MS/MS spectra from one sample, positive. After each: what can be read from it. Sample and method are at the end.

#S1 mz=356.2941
very strong	356.295 [precursor]
strong	100.076 [C5H10NO+]	321.257 [C24H33+ (H2O + NH3 lost)]	339.268 [C24H35O+ (NH3 lost)]
medium	135.117 [C10H15+]	147.117 [C11H15+]	149.132 [C11H17+]	161.132 [C12H17+]	175.148 [C13H19+]	177.127 [C12H17O+]	180.138 [C11H18NO+]	189.164 [C14H21+]	201.164 [C15H21+]	215.179 [C16H23+]	257.190 [C18H25O+ (C6H13N lost)]
weak	81.070 [C6H9+]	107.085 [C8H11+]	121.101 [C9H13+]	163.112 [C11H15O+]	163.148 [C12H19+]	243.210 [C18H27+]	274.216 [C18H28NO+ (C6H10 lost)]
-> Ion formula C24H38NO+; adduct and structure open. Likely class: Steroids and steroid derivatives. (p = 0.99). Observed at 13.2 min.

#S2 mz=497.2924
very strong	133.101 [C10H13+]	283.242 [C21H31+]	351.162 [C19H27O4S+]	479.282 [C27H43O5S+ (H2O lost)]
strong	81.070 [C6H9+]	85.065 [C5H9O+]	99.080 [C6H11O+]	109.101 [C8H13+]	253.195 [C19H25+]	255.210 [C19H27+]	381.315
medium	95.085 [C7H11+]	121.101 [C9H13+]	127.112 [C8H15O+]	135.117 [C10H15+]	145.101 [C11H13+]	147.117 [C11H15+]	149.132 [C11H17+]	159.117 [C12H15+]	187.147 [C14H19+]	381.209 [C21H33O4S+]	399.328
-> Ion formula C27H45O6S+; adduct and structure open. Likely class: Steroids and steroid derivatives. (p = 0.94). Observed at 13.1 min.

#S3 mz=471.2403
very strong	407.225 [C23H35O4S+ (CH2O2 + H2O lost)]
strong	215.179 [C16H23+]	309.258 [C23H33+]	355.263	453.231 [C24H37O6S+ (H2O lost)]
medium	81.070 [C6H9+]	95.086 [C7H11+]	107.086 [C8H11+]	109.101 [C8H13+]	121.101 [C9H13+]	133.101 [C10H13+]	145.101 [C11H13+]	147.117 [C11H15+]	161.133 [C12H17+]	201.164 [C15H21+]	213.164 [C16H21+]	319.242	337.252	373.273 [C24H37O3+ (H2O4S lost)]	435.220 [C24H35O5S+ (2 H2O lost)]
weak	119.085 [C9H11+]	159.117 [C12H15+]
-> Level 3: related to the [M+H]+ ion of 12-Ketolithocholic acid, CC(CCC(=O)O)C1CCC2C3CCC4CC(O)CCC4(C)C3CC(=O)C12C, with +O3S (+79.9568 Da). Ion C24H39O7S+, neutral C24H38O7S. Treat the relationship as a lead only. Observed at 13.1 min.

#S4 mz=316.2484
very strong	85.028 [C4H5O2+]	316.248 [precursor]
strong	257.174 [C14H25O4+ (C3H9N lost)]
medium	60.081 [C3H10N+]	71.086 [C5H11+]	85.101 [C6H13+]
weak	127.148	144.102	298.125	298.225
-> Ion formula C17H34NO4+; adduct and structure open. (p = 0.99). Observed at 13.1 min.

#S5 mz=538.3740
very strong	538.374 [precursor]
strong	502.352 [C30H48NO5+ (2 H2O lost)]	520.363 [C30H50NO6+ (H2O lost)]
medium	348.216 [C20H30NO4+]	446.290	484.343 [C30H46NO4+ (3 H2O lost)]
weak	148.004	165.091 [C10H13O2+]	458.361	502.265	520.276
-> C30H52NO7+; most likely C30H51NO7 as [M+H]+. No structure assigned. Likely class: Steroids and steroid derivatives. (p = 0.76). Observed at 13.1 min.

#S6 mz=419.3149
very strong	401.304 [C26H41O3+ (H2O lost)]
strong	253.195
medium	71.086	81.070	135.117 [C10H15+]	145.086 [C7H13O3+]	145.101 [C11H13+]	159.117 [C12H15+]	213.164 [C16H21+]	227.179 [C17H23+]	255.210 [C19H27+]	273.185 [C18H25O2+]	281.226	365.283	383.294 [C26H39O2+ (2 H2O lost)]	419.315 [precursor]
weak	85.065	95.085 [C7H11+]	199.148 [C15H19+]	215.180 [C16H23+]	241.195 [C18H25+]	347.273
-> Level 3: related to the [M+H-2H2O]+ ion of Varanic acid, CC(CCC(O)C(C)C(=O)O)C1CCC2C3C(O)CC4CC(O)CCC4(C)C3CC(O)C12C, with -C (-12.0000 Da). Ion formula C26H43O4+. Treat the relationship as a lead only. Observed at 13.1 min.

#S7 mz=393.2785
very strong	393.278 [precursor]
medium	81.070 [C6H9+]	157.101 [C12H13+]	183.117 [C14H15+]	197.133 [C15H17+]	209.133 [C16H17+]	211.148 [C16H19+]	223.149 [C17H19+]	237.164 [C18H21+]	251.179 [C19H23+]	375.269 [C27H35O+ (H2O lost)]
weak	95.086 [C7H11+]	97.101 [C7H13+]	107.086 [C8H11+]	145.101 [C11H13+]	155.010	155.086 [C12H11+]	159.116 [C12H15+]	185.133 [C14H17+]	195.117 [C15H15+]	199.149 [C15H19+]	225.163 [C17H21+]
-> Ion formula C27H37O2+; adduct and structure open. (p = 0.97). Observed at 13.0 min.

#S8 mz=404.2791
very strong	333.221 [C24H29O+ (H9NO3 lost)]
strong	209.132 [C16H17+]	315.210 [C24H27+ (H11NO4 lost)]	351.232 [C24H31O2+ (2 H2O + NH3 lost)]	368.258 [C24H34NO2+ (2 H2O lost)]
medium	93.070 [C7H9+]	100.076 [C5H10NO+]	119.085 [C9H11+]	211.148 [C16H19+]	227.142 [C16H19O+]	350.248 [C24H32NO+ (3 H2O lost)]
weak	173.096	223.148	243.175 [C17H23O+]	260.201
-> C24H38NO4+; most likely C24H37NO4 as [M+H]+. No structure assigned. Likely class: Steroids and steroid derivatives. (p = 0.82). Observed at 13.1 min.
Candidates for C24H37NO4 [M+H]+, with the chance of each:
- 0.12 CC(CCC(N)=O)C1CCC2C3C(O)CC4=CC(=O)CCC4(C)C3CC(O)C12C (in silico)
- 0.88 something else

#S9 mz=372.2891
very strong	337.252 [C24H33O+ (H2O + NH3 lost)]	354.279 [C24H36NO+ (H2O lost)]	372.290 [precursor]
strong	100.073	159.114	161.130	319.242 [C24H31+ (2 H2O + NH3 lost)]	355.263 [C24H35O2+ (NH3 lost)]
medium	135.114	147.114	173.132 [C13H17+]	175.148 [C13H19+]	185.132 [C14H17+]	189.127 [C13H17O+]	199.148 [C15H19+]	206.154 [C13H20NO+]	209.132	213.164 [C16H21+]	227.143 [C16H19O+]	309.257 [C23H33+ (CH5NO2 lost)]	325.252 [C23H33O+ (CH5NO lost)]	342.279 [C23H36NO+ (CH2O lost)]
-> Ion formula C24H38NO2+; adduct and structure open. (p = 0.99). Observed at 13.0 min.

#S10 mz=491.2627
very strong	297.221 [C21H29O+]	315.232 [C21H31O2+]
strong	255.210 [C19H27+]
medium	81.070 [C6H9+]	85.065 [C5H9O+]	95.085 [C7H11+]	111.081 [C7H11O+]	147.117 [C11H15+]	157.101 [C12H13+]	159.117 [C12H15+]	239.179 [C18H23+]	253.195 [C19H25+]	271.205 [C19H27O+]	273.221 [C19H29O+]	279.210 [C21H27+]	297.256	333.243 [C21H33O3+]	393.278
weak	107.086 [C8H11+]	161.133 [C12H17+]	227.179 [C17H23+]	297.149 [C19H21O3+]
-> Ion formula C27H39O8+; adduct and structure open. Likely class: Steroids and steroid derivatives. (p = 0.94). Observed at 12.9 min.

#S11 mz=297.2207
very strong	297.221 [precursor]
strong	279.210 [C21H27+ (H2O lost)]
medium	145.101 [C11H13+]	147.117 [C11H15+]	159.117 [C12H15+]	171.117 [C13H15+]	187.112 [C13H15O+]	197.132 [C15H17+]	213.164 [C16H21+ (C5H8O lost)]	215.143 [C15H19O+ (C6H10 lost)]	223.148 [C17H19+ (C4H10O lost)]	239.179 [C18H23+ (C3H6O lost)]	253.195 [C19H25+ (C2H4O lost)]
weak	85.065 [C5H9O+]	95.085 [C7H11+]	135.117 [C10H15+]	157.101 [C12H13+]	169.101 [C13H13+]	173.132 [C13H17+]	185.132 [C14H17+]	199.148 [C15H19+ (C6H10O lost)]	227.179
-> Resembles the [M+H-H2O]+ spectrum of pregnenolone (CC(=O)C1CCC2C3CC=C4CC(O)CCC4(C)C3CCC12C, m/z 299.2369); the precursor differs by -H2. Ion formula C21H29O+. The link is tentative. Observed at 13.1 min.

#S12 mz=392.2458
very strong	217.195 [C16H25+]	235.205 [C16H27O+]	374.236 [C19H36NO4S+ (H2O lost)]
strong	83.085 [C6H11+]	97.101 [C7H13+]	111.117 [C8H15+]	122.027 [C3H8NO2S+]	392.247 [precursor]
medium	69.070 [C5H9+]	81.070 [C6H9+]	85.028 [C4H5O2+]	88.039 [C3H6NO2+]	95.086 [C7H11+]	125.132 [C9H17+]	133.101 [C10H13+]	143.107 [C8H15O2+]	147.117 [C11H15+]	151.112 [C10H15O+]	151.148 [C11H19+]	161.133 [C12H17+]	179.143 [C12H19O+]	253.216 [C16H29O2+]
-> Formula only (level 4): C19H37NO5S, [M+H]+. Observed at 13.2 min.

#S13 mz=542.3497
very strong	88.039 [C3H6NO2+]	401.287 [C26H41OS+]	506.329 [C29H48NO4S+ (2 H2O lost)]	524.340 [C29H50NO5S+ (H2O lost)]
strong	138.022 [C3H8NO3S+]	488.319 [C29H46NO3S+ (3 H2O lost)]
medium	135.117 [C10H15+]	149.133 [C11H17+]	159.117 [C12H15+]	175.148 [C13H19+]	201.164 [C15H21+]	215.179 [C16H23+]	255.210 [C19H27+]	283.241	351.304 [C26H39+]	383.276 [C26H39S+]	419.297 [C26H43O2S+]	542.349 [precursor]
weak	81.070 [C6H9+]	95.085 [C7H11+]	189.164 [C14H21+]	369.314 [C26H41O+]
-> C29H52NO6S+; most likely C29H51NO6S as [M+H]+. No structure assigned. Likely class: Steroids and steroid derivatives. (p = 0.96). Observed at 13.1 min.

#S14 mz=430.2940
very strong	76.039 [C2H6NO2+]	337.252 [C24H33O+ (C2H7NO3 lost)]	355.263 [C24H35O2+ (C2H5NO2 lost)]	412.284 [C26H38NO3+ (H2O lost)]	430.295 [precursor]
strong	159.117 [C12H15+]	161.132 [C12H17+]	267.138	319.241 [C24H31+]
medium	85.065 [C5H9O+]	135.117 [C10H15+]	147.117 [C11H15+]	149.132 [C11H17+]	158.081 [C7H12NO3+]	173.132 [C13H17+]	175.148 [C13H19+]	185.132 [C14H17+]	199.148 [C15H19+]	209.133 [C16H17+]	213.164 [C16H21+]	227.143 [C16H19O+]	309.257 [C23H33+]
-> Ion formula C26H40NO4+; adduct and structure open. Likely class: Steroids and steroid derivatives. (p = 1.00). Observed at 13.0 min.

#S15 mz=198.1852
very strong	163.148 [C12H19+ (H2O + NH3 lost)]	198.185 [precursor]
strong	83.085 [C6H11+]	97.101 [C7H13+]	181.159 [C12H21O+ (NH3 lost)]
medium	55.055 [C4H7+]	57.070 [C4H9+]	69.070 [C5H9+]	81.070 [C6H9+]	86.060	95.085 [C7H11+]	97.065 [C6H9O+]	100.076 [C5H10NO+ (C7H14 lost)]	107.085 [C8H11+ (C4H13NO lost)]	109.101 [C8H13+ (C4H11NO lost)]	111.080 [C7H11O+ (C5H13N lost)]	114.091 [C6H12NO+ (C6H12 lost)]	121.101 [C9H13+ (C3H11NO lost)]	123.117 [C9H15+ (C3H9NO lost)]	125.096 [C8H13O+ (C4H11N lost)]	128.107 [C7H14NO+ (C5H10 lost)]	139.148 [C10H19+ (C2H5NO lost)]
-> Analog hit: 12-Hydroxy lauric acid | O=C(O)CCCCCCCCCCCO | [M+H-H2O]+ | delta -0.9840 | +HN -O. That gives C12H24NO+. Likely change: O replaced by NH (such as acid to amide). Observed at 13.1 min.

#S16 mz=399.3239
very strong	253.195 [C19H25+]	381.315 [C27H41O+ (H2O lost)]
strong	81.070 [C6H9+]	85.065 [C5H9O+]	109.101 [C8H13+]	125.096 [C8H13O+]	159.117 [C12H15+]	184.073	255.211 [C19H27+]	283.242 [C21H31+]
medium	95.086 [C7H11+]	121.101 [C9H13+]	135.117 [C10H15+]	145.101 [C11H13+]	147.117 [C11H15+]	161.132 [C12H17+]	213.163 [C16H21+]	254.202 [C19H26+•]	264.269	271.205 [C19H27O+]	307.242	363.305 [C27H39+ (2 H2O lost)]
-> Formula only (level 4): ion C27H43O2+; adduct uncertain. Observed at 13.1 min.

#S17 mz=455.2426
very strong	391.227 [C26H31O3+ (CH2O2 + H2O lost)]	409.237 [C26H33O4+ (CH2O2 lost)]	437.232 [C27H33O5+ (H2O lost)]	455.240 [precursor]
strong	76.039	95.085 [C7H11+]	107.085 [C8H11+]	109.101 [C8H13+]	121.101 [C9H13+]	265.122 [C18H17O2+]	267.138 [C18H19O2+]	311.128 [C19H19O4+]	313.143 [C19H21O4+]	339.159 [C21H23O4+]	339.268 [C24H35O+]	363.230 [C25H31O2+ (C2H4O4 lost)]	381.243 [C25H33O3+ (C2H2O3 lost)]	414.302	419.221 [C27H31O4+ (2 H2O lost)]
medium	81.070 [C6H9+]	253.122 [C17H17O2+]	355.262 [C24H35O2+ (C3O4 lost)]
-> Ion formula C27H35O6+; adduct and structure open. (p = 1.00). Observed at 13.1 min.

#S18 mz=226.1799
very strong	226.180 [precursor]
strong	163.148 [C12H19+ (CH5NO2 lost)]	180.175 [C12H22N+ (CH2O2 lost)]
medium	81.070 [C6H9+]	83.085 [C6H11+]	95.085 [C7H11+]	97.101 [C7H13+]	107.085 [C8H11+]	121.101 [C9H13+]	173.132 [C13H17+ (2 H2O + NH3 lost)]	181.159 [C12H21O+ (CH3NO lost)]	198.185 [C12H24NO+ (CO lost)]
weak	67.054 [C5H7+]	69.070 [C5H9+]	93.070 [C7H9+]	97.065 [C6H9O+]	100.076 [C5H10NO+]	111.080 [C7H11O+]	114.091 [C6H12NO+]	124.112 [C8H14N+]	190.159 [C13H20N+ (2 H2O lost)]	208.169 [C13H22NO+ (H2O lost)]
-> Ion formula C13H24NO2+; adduct and structure open. (p = 1.00). Observed at 13.0 min.

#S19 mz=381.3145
very strong	381.315 [precursor]
medium	81.070 [C6H9+]	85.065 [C5H9O+]	95.085 [C7H11+]	107.085 [C8H11+]	109.101 [C8H13+]	121.101 [C9H13+]	125.096 [C8H13O+]	133.101 [C10H13+]	145.101 [C11H13+]	147.117 [C11H15+]	159.117 [C12H15+]	185.133 [C14H17+]	199.148 [C15H19+]	201.164 [C15H21+]	213.164 [C16H21+]	239.179 [C18H23+]	253.195 [C19H25+]	255.211 [C19H27+]	283.242 [C21H31+ (C6H10O lost)]	307.241 [C23H31+ (C4H10O lost)]	363.305 [C27H39+ (H2O lost)]
-> Ion formula C27H41O+; adduct and structure open. Likely class: Steroids and steroid derivatives. (p = 1.00) Co-elutes with S16, which gives this ion as a fragment: possibly formed in the source. Observed at 13.1 min.

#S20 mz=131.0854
very strong	131.086 [precursor]
medium	91.054 [C7H7+ (C3H4 lost)]	116.062 [C9H8+•]
weak	65.038 [C5H5+ (C5H6 lost)]	74.961	85.048	88.004	88.077	90.947	97.009	107.951	115.055 [C9H7+ (CH4 lost)]	125.842	125.961	129.069
-> Ion formula C10H11+; adduct and structure open. Likely class: Benzene and substituted derivatives. (p = 1.00). Observed at 13.0 min.

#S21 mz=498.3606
very strong	462.338 [C28H48NO2S+ (2 H2O lost)]	480.349 [C28H50NO3S+ (H2O lost)]	498.361 [precursor]
strong	94.032 [C2H8NOS+]	126.022 [C2H8NO3S+]	444.329 [C28H46NOS+ (3 H2O lost)]	462.266
medium	77.006 [C2H5OS+]	208.064 [C7H14NO4S+]	255.210 [C19H27+]	337.252	351.304 [C26H39+]	480.278
weak	135.117	196.028	201.164	213.163	274.111	319.242	355.262
-> Tentative composition C28H52NO4S+. (p = 0.58). Observed at 12.9 min.

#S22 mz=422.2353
very strong	269.190 [C19H25O+]
strong	251.179 [C19H23+]
medium	97.065 [C6H9O+]	107.085 [C8H11+]	131.086 [C10H11+]	159.117 [C12H15+]	173.133 [C13H17+]	187.111 [C13H15O+]	211.148 [C16H19+]	225.164 [C17H21+]	241.195 [C18H25+]	405.209 [C23H33O4S+ (NH3 lost)]
weak	95.085 [C7H11+]	105.070 [C8H9+]	133.101 [C10H13+]	155.085
-> Ion formula C23H36NO4S+; adduct and structure open. (p = 0.98). Observed at 13.1 min.

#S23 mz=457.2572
very strong	239.179 [C18H23+]
strong	145.101 [C11H13+]	241.195 [C18H25+]	267.174 [C19H23O+]	285.185 [C19H25O2+]	313.179 [C20H25O3+]	375.231 [C26H31O2+ (CH6O4 lost)]	393.242 [C26H33O3+ (CH2O2 + H2O lost)]	411.254 [C26H35O4+ (CH2O2 lost)]	457.261 [precursor]
medium	81.070 [C6H9+]	135.117 [C10H15+]	147.117 [C11H15+]	171.117 [C13H15+]	237.164 [C18H21+]	249.164 [C19H21+]	257.189 [C18H25O+]	283.169 [C19H23O2+]	347.237 [C25H31O+]	357.221 [C26H29O+]	421.236 [C27H33O4+ (2 H2O lost)]	439.244
-> Tentative composition C27H37O6+. (p = 0.88). Observed at 12.9 min.

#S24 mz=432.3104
very strong	339.268 [C24H35O+ (C2H7NO3 lost)]	414.300 [C26H40NO3+ (H2O lost)]
strong	76.039 [C2H6NO2+]	158.081 [C7H12NO3+]	321.257 [C24H33+]	358.146	432.313 [precursor]
medium	107.086 [C8H11+]	121.101 [C9H13+]	135.117 [C10H15+]	149.133 [C11H17+]	161.133 [C12H17+]	175.148 [C13H19+]	189.164 [C14H21+]	201.163 [C15H21+]	215.179 [C16H23+]	229.159 [C16H21O+]	297.258 [C22H33+]	386.141	404.152
weak	81.070 [C6H9+]	159.117 [C12H15+]
-> Ion formula C26H42NO4+; adduct and structure open. Likely class: Steroids and steroid derivatives. (p = 1.00). Observed at 13.0 min.

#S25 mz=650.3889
very strong	126.055 [C6H8NO2+]	204.087 [C8H14NO5+]
medium	84.044 [C4H6NO+]	138.055 [C7H8NO2+]	168.065 [C8H10NO3+]	186.076 [C8H12NO4+]
-> Ion formula C35H56NO10+; adduct and structure open. (p = 0.94). Observed at 12.9 min.

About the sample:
Sample origin: Homo sapiens
Method: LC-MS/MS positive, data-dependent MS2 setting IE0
Material: meconium
Data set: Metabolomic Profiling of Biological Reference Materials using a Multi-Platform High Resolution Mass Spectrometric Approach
